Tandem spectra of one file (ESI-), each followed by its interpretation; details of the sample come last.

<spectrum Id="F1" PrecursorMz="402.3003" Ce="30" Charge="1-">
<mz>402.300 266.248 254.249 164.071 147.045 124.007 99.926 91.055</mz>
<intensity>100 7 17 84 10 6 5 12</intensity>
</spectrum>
[M-H]- of C25H41NO3: Phe-C16:0, CCCCCCCCCCCCCCCC(=O)NC(Cc1ccccc1)C(=O)O, or an isomer much like it. Class: Carboxylic acids and derivatives. RT 7.1 min.
Peaks:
  m/z 91.055 C7H7-
  m/z 147.045 C9H7O2-
  m/z 164.071 C9H10NO2-
  m/z 254.249 C16H32NO- (C9H8O2 lost)
  m/z 266.248 C17H32NO- (C8H8O2 lost)
  m/z 402.300 precursor
Structure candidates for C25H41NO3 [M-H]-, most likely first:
  0.95 Phe-C16:0, CCCCCCCCCCCCCCCC(=O)NC(Cc1ccccc1)C(=O)O
  0.05 not listed

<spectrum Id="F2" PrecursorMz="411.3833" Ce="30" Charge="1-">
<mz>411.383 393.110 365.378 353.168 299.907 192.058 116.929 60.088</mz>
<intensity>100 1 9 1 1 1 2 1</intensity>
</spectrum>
Ion formula C26H51O3-; adduct and structure open. Class: Fatty Acyls. RT 7.1 min.
Peaks:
  m/z 365.378 C25H49O- (CH2O2 lost)
  m/z 411.383 precursor

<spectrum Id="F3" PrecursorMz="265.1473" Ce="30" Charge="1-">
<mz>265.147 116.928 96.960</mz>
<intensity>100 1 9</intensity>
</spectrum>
[M-H]- of C12H26O4S: Dodecyl sulfate, CCCCCCCCCCCCOS(=O)(=O)O, or an isomer much like it. Class: Organic sulfuric acids and derivatives. RT 7.1 min.
Peaks:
  m/z 96.960 HO4S- (C12H24 lost)
  m/z 265.147 precursor
Structure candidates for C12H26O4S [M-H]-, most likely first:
  0.91 Dodecyl sulfate, CCCCCCCCCCCCOS(=O)(=O)O
  0.09 not listed

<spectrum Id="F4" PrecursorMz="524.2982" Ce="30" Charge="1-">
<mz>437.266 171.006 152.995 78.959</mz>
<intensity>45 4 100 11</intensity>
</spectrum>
[M-H]- of LPS 18:0, C24H48NO9P; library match, given at the level the spectrum supports. Class: lysophosphatidylserine. RT 7.1 min.
Peaks:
  m/z 78.959 O3P-
  m/z 152.995 C3H6O5P-
  m/z 171.006 C3H8O6P-
  m/z 437.266 C21H42O7P- (C3H5NO2 lost)

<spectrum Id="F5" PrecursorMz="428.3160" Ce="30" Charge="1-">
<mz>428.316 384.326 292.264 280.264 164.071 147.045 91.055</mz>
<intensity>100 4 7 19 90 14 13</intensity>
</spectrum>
Ion formula C27H42NO3-; adduct and structure open. Class: Carboxylic acids and derivatives. RT 7.1 min.
Peaks:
  m/z 91.055 C7H7-
  m/z 147.045 C9H7O2-
  m/z 164.071 C9H10NO2-
  m/z 280.264 C18H34NO- (C9H8O2 lost)
  m/z 292.264 C19H34NO- (C8H8O2 lost)
  m/z 384.326 C26H42NO- (CO2 lost)
  m/z 428.316 precursor

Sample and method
Organism: Mus musculus
Acquired on: Thermo Orbitrap Exploris 120
Material: ileal contents
Time: 8 weeks
Strain: C57BL/6J
Treatment: saline control (gavage)
Extract: 80% methanol-water
Dose: 0 mg/kg
Title: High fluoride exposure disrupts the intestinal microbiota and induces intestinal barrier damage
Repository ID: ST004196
